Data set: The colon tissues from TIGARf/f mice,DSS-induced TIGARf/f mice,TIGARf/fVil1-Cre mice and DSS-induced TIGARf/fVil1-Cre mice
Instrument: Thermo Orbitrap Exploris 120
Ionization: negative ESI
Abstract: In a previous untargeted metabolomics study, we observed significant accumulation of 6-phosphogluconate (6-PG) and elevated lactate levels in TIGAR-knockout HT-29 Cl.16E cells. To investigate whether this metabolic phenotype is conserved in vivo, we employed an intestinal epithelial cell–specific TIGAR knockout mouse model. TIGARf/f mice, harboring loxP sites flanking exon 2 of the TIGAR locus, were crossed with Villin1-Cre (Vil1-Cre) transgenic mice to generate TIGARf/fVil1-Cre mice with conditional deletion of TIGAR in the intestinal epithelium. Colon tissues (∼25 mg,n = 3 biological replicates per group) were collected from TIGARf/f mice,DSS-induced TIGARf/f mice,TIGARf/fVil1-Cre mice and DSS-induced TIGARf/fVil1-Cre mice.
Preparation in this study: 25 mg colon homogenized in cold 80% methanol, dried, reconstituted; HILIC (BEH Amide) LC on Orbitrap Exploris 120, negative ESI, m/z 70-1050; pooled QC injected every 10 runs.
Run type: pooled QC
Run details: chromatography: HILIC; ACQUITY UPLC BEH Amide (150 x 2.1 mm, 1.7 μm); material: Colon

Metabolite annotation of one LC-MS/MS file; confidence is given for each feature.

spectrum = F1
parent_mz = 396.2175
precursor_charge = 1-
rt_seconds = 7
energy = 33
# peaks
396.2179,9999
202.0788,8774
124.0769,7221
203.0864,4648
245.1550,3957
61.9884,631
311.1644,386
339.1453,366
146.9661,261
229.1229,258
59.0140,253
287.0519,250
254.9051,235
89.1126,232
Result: Formula C24H31NO4 ([M-H]-), rings plus double bonds: 10. No structure assigned.
Assigned peaks: 124.0769 C7H10NO-; 245.1550 C16H21O2- (loss of C8H9NO2); 311.1644 C20H23O3- (loss of C4H7NO); 396.2179 C24H30NO4- (precursor)

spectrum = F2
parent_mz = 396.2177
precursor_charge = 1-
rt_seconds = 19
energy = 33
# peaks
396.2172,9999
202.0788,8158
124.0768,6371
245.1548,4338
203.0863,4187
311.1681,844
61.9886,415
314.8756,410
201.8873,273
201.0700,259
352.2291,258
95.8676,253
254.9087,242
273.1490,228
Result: Formula only (level 4): C24H31NO4, [M-H]-.
Assigned peaks: 124.0768 C7H10NO-; 245.1548 C16H21O2- (loss of C8H9NO2); 311.1681 C23H21N-•; 396.2172 C24H30NO4- (precursor)

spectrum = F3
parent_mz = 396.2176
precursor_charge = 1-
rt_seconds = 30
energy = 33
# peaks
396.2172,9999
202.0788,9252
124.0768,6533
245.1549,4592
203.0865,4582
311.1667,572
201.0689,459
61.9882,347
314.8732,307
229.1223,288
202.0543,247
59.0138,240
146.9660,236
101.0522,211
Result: Ion C24H30NO4-; neutral C24H31NO4, RDBE 10; structure open.
Assigned peaks: 124.0768 C7H10NO-; 245.1549 C16H21O2- (loss of C8H9NO2); 396.2172 C24H30NO4- (precursor)

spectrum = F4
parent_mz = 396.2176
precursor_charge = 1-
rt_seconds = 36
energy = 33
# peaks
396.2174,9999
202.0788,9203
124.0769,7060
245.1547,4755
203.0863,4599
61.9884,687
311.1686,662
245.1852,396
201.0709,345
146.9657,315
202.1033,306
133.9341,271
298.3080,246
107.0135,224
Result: Formula only (level 4): C24H31NO4, [M-H]-.
Assigned peaks: 124.0769 C7H10NO-; 245.1547 C16H21O2- (loss of C8H9NO2); 396.2174 C24H30NO4- (precursor)

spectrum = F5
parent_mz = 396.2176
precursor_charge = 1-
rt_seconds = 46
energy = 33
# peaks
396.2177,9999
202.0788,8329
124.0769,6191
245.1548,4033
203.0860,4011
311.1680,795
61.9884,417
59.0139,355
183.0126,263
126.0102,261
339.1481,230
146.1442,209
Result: Formula C24H31NO4 ([M-H]-), rings plus double bonds: 10. No structure assigned.
Assigned peaks: 59.0139 C2H3O2-; 124.0769 C7H10NO-; 245.1548 C16H21O2- (loss of C8H9NO2); 396.2177 C24H30NO4- (precursor)

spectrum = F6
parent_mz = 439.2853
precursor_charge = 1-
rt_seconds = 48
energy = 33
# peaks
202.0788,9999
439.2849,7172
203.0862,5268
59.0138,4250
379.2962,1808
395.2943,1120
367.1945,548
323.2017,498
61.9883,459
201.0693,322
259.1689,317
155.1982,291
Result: Formula C28H40O4 ([M-H]-), rings plus double bonds: 9. No structure assigned.
Assigned peaks: 59.0138 C2H3O2-; 323.2017 C22H27O2- (loss of C6H12O2); 395.2943 C27H39O2- (loss of CO2); 439.2849 C28H39O4- (precursor)

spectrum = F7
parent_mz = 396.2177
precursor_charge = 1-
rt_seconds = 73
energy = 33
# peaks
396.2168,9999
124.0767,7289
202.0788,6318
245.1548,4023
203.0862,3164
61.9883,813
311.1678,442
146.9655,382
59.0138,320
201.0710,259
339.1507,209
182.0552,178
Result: The ion is best explained as C24H30NO4-.
Assigned peaks: 59.0138 C2H3O2-; 124.0767 C7H10NO-; 245.1548 C16H21O2- (loss of C8H9NO2); 396.2168 C24H30NO4- (precursor)

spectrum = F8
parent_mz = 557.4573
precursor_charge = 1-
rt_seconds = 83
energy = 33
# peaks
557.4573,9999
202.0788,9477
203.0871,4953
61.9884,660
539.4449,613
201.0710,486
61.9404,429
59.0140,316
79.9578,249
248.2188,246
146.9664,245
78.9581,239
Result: Best formula C36H62O4 as [M-H]-; not identified further.

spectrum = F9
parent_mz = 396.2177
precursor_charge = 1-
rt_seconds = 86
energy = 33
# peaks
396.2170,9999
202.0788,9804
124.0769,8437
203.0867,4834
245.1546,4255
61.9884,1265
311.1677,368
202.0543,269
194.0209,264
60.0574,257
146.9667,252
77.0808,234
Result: Precursor ion composition C24H30NO4-; no structure assigned.
Assigned peaks: 124.0769 C7H10NO-; 245.1546 C16H21O2- (loss of C8H9NO2); 396.2170 C24H30NO4- (precursor)

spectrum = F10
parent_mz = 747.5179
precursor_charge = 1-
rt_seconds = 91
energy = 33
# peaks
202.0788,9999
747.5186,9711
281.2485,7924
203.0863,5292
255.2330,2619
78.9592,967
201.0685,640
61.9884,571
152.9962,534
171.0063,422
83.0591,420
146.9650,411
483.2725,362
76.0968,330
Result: PG 16:0_18:1, C40H77O10P, [M-H]-; phosphatidylglycerol (or its isomer BMP) by its class-specific fragments.
Assigned peaks: 78.9592 O3P-; 152.9962 C3H6O5P-; 171.0063 C3H8O6P-; 255.2330 C16H31O2-; 281.2485 C18H33O2-; 747.5186 C40H76O10P- (precursor)

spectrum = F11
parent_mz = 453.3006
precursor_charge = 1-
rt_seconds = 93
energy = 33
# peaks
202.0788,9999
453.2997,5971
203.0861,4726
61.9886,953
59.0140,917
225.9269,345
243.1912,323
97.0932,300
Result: Level 4: C29H41O4-.
Assigned peaks: 59.0140 C2H3O2-; 453.2997 C29H41O4- (precursor)

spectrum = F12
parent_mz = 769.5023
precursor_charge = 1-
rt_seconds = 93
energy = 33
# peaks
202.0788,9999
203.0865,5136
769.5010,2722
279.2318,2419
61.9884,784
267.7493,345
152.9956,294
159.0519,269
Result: [M-H]- of PG 18:2_18:2, C42H75O10P (rule-based lipid annotation).

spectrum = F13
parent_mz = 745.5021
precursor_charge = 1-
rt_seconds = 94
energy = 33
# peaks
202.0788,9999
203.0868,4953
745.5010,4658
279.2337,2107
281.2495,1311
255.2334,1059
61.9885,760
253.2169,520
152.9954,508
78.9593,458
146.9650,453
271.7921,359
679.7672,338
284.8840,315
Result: Fragments are those of a phosphatidylglycerol (or its isomer BMP). Mass fits PG 34:2, C40H75O10P, as [M-H]-.
Assigned peaks: 78.9593 O3P-; 152.9954 C3H6O5P-; 253.2169 C16H29O2-; 255.2334 C16H31O2-; 279.2337 C18H31O2-; 281.2495 C18H33O2-; 745.5010 C40H74O10P- (precursor)

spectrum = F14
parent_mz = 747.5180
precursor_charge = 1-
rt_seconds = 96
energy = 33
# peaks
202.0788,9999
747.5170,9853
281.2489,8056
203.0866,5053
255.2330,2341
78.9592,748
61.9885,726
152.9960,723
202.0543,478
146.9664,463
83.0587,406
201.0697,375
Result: Fragments are those of a phosphatidylglycerol (or its isomer BMP). Mass fits PG 16:0_18:1, C40H77O10P, as [M-H]-.
Assigned peaks: 78.9592 O3P-; 152.9960 C3H6O5P-; 255.2330 C16H31O2-; 281.2489 C18H33O2-; 747.5170 C40H76O10P- (precursor)

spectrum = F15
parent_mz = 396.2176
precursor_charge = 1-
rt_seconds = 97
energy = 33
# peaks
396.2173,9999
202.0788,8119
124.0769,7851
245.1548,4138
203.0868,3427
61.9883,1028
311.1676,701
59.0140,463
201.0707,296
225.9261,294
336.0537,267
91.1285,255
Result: The ion is best explained as C24H30NO4-.
Assigned peaks: 59.0140 C2H3O2-; 124.0769 C7H10NO-; 245.1548 C16H21O2- (loss of C8H9NO2); 396.2173 C24H30NO4- (precursor)

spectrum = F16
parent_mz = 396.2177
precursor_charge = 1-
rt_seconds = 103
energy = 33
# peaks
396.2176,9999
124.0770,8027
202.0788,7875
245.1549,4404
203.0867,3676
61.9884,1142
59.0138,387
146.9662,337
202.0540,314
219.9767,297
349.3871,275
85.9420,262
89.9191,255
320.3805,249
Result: Precursor ion composition C24H30NO4-; no structure assigned.
Assigned peaks: 59.0138 C2H3O2-; 124.0770 C7H10NO-; 245.1549 C16H21O2- (loss of C8H9NO2); 396.2176 C24H30NO4- (precursor)

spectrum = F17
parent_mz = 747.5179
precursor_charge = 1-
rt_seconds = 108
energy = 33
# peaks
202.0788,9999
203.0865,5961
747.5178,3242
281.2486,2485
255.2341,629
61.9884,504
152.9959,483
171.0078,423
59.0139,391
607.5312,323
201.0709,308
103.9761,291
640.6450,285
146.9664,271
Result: Fragments are those of a phosphatidylglycerol (or its isomer BMP). Mass fits PG 16:0_18:1, C40H77O10P, as [M-H]-.
Assigned peaks: 152.9959 C3H6O5P-; 281.2486 C18H33O2-; 747.5178 C40H76O10P- (precursor)

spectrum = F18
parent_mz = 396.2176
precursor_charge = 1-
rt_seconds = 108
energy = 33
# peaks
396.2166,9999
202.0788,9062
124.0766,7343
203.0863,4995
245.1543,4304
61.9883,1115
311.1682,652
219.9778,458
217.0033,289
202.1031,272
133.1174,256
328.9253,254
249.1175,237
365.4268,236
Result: Level 4: C24H30NO4-.
Assigned peaks: 124.0766 C7H10NO-; 245.1543 C16H21O2- (loss of C8H9NO2); 396.2166 C24H30NO4- (precursor)

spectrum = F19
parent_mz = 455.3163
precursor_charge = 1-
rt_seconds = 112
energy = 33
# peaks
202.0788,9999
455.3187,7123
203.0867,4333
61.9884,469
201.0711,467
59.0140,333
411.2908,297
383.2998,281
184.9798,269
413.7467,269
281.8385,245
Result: Best ion formula, uncertain: C29H43O4-. Likely class: Benzene and substituted derivatives. Another ion of the same compound would help confirm this.

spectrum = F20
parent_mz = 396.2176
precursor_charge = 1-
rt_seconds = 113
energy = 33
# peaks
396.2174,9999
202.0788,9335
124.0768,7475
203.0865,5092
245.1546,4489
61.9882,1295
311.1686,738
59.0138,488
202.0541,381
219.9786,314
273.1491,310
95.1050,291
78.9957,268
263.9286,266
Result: Formula only (level 4): ion C24H30NO4-; adduct uncertain.
Assigned peaks: 59.0138 C2H3O2-; 124.0768 C7H10NO-; 245.1546 C16H21O2- (loss of C8H9NO2); 396.2174 C24H30NO4- (precursor)

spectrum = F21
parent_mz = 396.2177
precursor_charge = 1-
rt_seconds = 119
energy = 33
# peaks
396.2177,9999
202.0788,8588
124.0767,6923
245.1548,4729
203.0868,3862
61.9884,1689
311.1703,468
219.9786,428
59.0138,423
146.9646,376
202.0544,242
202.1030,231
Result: The ion is best explained as C24H30NO4-.
Assigned peaks: 59.0138 C2H3O2-; 124.0767 C7H10NO-; 245.1548 C16H21O2- (loss of C8H9NO2); 396.2177 C24H30NO4- (precursor)

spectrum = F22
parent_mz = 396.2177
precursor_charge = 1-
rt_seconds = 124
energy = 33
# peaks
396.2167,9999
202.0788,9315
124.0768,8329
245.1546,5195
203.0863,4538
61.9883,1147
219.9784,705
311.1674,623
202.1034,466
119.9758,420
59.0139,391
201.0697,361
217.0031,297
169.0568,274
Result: Formula only (level 4): ion C24H30NO4-; adduct uncertain.
Assigned peaks: 59.0139 C2H3O2-; 124.0768 C7H10NO-; 245.1546 C16H21O2- (loss of C8H9NO2); 396.2167 C24H30NO4- (precursor)

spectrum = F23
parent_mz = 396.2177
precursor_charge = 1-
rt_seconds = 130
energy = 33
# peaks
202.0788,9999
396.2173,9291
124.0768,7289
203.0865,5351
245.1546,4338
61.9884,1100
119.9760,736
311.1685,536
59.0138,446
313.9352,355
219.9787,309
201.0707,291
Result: Precursor ion composition C24H30NO4-; no structure assigned.
Assigned peaks: 59.0138 C2H3O2-; 124.0768 C7H10NO-; 245.1546 C16H21O2- (loss of C8H9NO2); 396.2173 C24H30NO4- (precursor)

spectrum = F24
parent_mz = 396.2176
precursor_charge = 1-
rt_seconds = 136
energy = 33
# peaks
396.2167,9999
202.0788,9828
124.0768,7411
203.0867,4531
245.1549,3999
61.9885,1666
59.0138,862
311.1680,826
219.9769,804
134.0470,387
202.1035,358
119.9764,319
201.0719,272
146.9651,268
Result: Level 4: C24H30NO4-.
Assigned peaks: 59.0138 C2H3O2-; 124.0768 C7H10NO-; 245.1549 C16H21O2- (loss of C8H9NO2); 396.2167 C24H30NO4- (precursor)

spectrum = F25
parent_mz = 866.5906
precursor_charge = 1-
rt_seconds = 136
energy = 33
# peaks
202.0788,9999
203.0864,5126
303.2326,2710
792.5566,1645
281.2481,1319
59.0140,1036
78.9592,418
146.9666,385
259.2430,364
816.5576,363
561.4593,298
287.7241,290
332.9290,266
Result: Fragments are those of a phosphatidylcholine. Mass fits PC 18:1_20:4, C46H82NO8P, as [M+CH3COO]-.
Assigned peaks: 59.0140 C2H3O2-; 78.9592 O3P-; 281.2481 C18H33O2-; 303.2326 C20H31O2-; 792.5566 C45H79NO8P- (loss of C3H6O2)

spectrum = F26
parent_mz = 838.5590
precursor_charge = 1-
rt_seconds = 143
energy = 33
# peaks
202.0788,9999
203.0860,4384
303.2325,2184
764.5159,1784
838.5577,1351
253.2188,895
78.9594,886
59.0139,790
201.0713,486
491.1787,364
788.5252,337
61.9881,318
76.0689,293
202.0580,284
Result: Ion formula C46H81NO10P-; adduct and structure open. Likely class: Glycerophospholipids.
Assigned peaks: 59.0139 C2H3O2-; 78.9594 O3P-; 303.2325 C20H31O2-; 838.5577 C46H81NO10P- (precursor)

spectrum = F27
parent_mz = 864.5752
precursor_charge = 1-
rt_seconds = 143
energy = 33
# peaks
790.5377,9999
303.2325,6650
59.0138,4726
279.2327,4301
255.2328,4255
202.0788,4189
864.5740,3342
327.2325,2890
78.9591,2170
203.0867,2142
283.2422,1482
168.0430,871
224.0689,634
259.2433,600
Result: PC 38:6, C46H80NO8P, [M+CH3COO]-; phosphatidylcholine by its class-specific fragments. Sum composition; the individual chains are not resolved.
Assigned peaks: 59.0138 C2H3O2-; 78.9591 O3P-; 168.0430 C4H11NO4P-; 224.0689 C7H15NO5P-; 255.2328 C16H31O2-; 259.2433 C19H31-; 279.2327 C18H31O2-; 283.2422 C21H31-; 303.2325 C20H31O2-; 327.2325 C22H31O2-; 790.5377 C45H77NO8P- (loss of C3H6O2); 864.5740 C48H83NO10P- (precursor)

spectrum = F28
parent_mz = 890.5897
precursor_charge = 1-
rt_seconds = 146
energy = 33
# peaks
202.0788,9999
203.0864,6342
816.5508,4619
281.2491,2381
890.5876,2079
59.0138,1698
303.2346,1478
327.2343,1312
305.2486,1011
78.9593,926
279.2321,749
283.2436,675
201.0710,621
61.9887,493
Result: [M+CH3COO]- of PC 40:7, C48H82NO8P (rule-based lipid annotation).
Assigned peaks: 59.0138 C2H3O2-; 78.9593 O3P-; 279.2321 C18H31O2-; 281.2491 C18H33O2-; 283.2436 C21H31-; 305.2486 C20H33O2-; 890.5876 C50H85NO10P- (precursor)

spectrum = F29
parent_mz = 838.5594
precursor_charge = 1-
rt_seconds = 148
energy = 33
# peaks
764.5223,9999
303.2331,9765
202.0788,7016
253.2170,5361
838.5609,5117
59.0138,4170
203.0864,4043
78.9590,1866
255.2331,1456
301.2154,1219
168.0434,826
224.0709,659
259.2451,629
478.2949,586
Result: Fragments are those of a phosphatidylcholine. Mass fits PC 16:1_20:4, C44H78NO8P, as [M+CH3COO]-.
Assigned peaks: 59.0138 C2H3O2-; 78.9590 O3P-; 168.0434 C4H11NO4P-; 224.0709 C14H10NO2-; 253.2170 C16H29O2-; 255.2331 C16H31O2-; 303.2331 C20H31O2-; 478.2949 C23H45NO7P-; 764.5223 C43H75NO8P- (loss of C3H6O2); 838.5609 C46H81NO10P- (precursor)

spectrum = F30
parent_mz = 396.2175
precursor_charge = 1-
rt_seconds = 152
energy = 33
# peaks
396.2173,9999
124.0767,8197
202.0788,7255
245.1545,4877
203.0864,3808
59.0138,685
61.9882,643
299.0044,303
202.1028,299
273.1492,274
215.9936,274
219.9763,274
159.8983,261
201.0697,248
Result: Formula only (level 4): C24H31NO4, [M-H]-.
Assigned peaks: 59.0138 C2H3O2-; 124.0767 C7H10NO-; 245.1545 C16H21O2- (loss of C8H9NO2); 396.2173 C24H30NO4- (precursor)

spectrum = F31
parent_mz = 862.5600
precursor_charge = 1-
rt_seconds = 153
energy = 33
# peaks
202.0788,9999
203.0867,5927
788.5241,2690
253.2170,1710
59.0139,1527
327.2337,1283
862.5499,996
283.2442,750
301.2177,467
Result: Ion C48H81NO10P-, likely [M+CH3COO]- of C46H78NO8P; structure open. Likely class: Glycerophospholipids.
Assigned peaks: 59.0139 C2H3O2-; 253.2170 C16H29O2-; 301.2177 C20H29O2-; 327.2337 C22H31O2-; 788.5241 C45H75NO8P- (loss of C3H6O2); 862.5499 C48H81NO10P- (precursor)

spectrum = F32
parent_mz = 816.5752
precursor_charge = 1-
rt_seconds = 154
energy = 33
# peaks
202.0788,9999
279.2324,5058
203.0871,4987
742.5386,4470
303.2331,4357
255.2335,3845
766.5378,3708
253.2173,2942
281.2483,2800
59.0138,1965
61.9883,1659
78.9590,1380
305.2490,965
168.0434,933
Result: Ion formula C44H83NO10P-; adduct and structure open. Likely class: Glycerophospholipids.
Assigned peaks: 59.0138 C2H3O2-; 78.9590 O3P-; 168.0434 C4H11NO4P-; 253.2173 C16H29O2-; 255.2335 C16H31O2-; 279.2324 C18H31O2-; 281.2483 C18H33O2-; 303.2331 C20H31O2-; 305.2490 C20H33O2-; 742.5386 C41H77NO8P- (loss of C3H6O2); 766.5378 C43H77NO8P- (loss of CH6O2)

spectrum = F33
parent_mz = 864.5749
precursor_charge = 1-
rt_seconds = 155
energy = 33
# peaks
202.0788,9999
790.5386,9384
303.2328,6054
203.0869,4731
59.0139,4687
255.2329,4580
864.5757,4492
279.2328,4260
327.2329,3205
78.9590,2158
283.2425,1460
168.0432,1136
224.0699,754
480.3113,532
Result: [M+CH3COO]- of PC 38:6, C46H80NO8P (rule-based lipid annotation).
Assigned peaks: 59.0139 C2H3O2-; 78.9590 O3P-; 168.0432 C4H11NO4P-; 224.0699 C7H15NO5P-; 255.2329 C16H31O2-; 279.2328 C18H31O2-; 283.2425 C21H31-; 303.2328 C20H31O2-; 327.2329 C22H31O2-; 480.3113 C30H42NO4-; 790.5386 C45H77NO8P- (loss of C3H6O2); 864.5757 C48H83NO10P- (precursor)
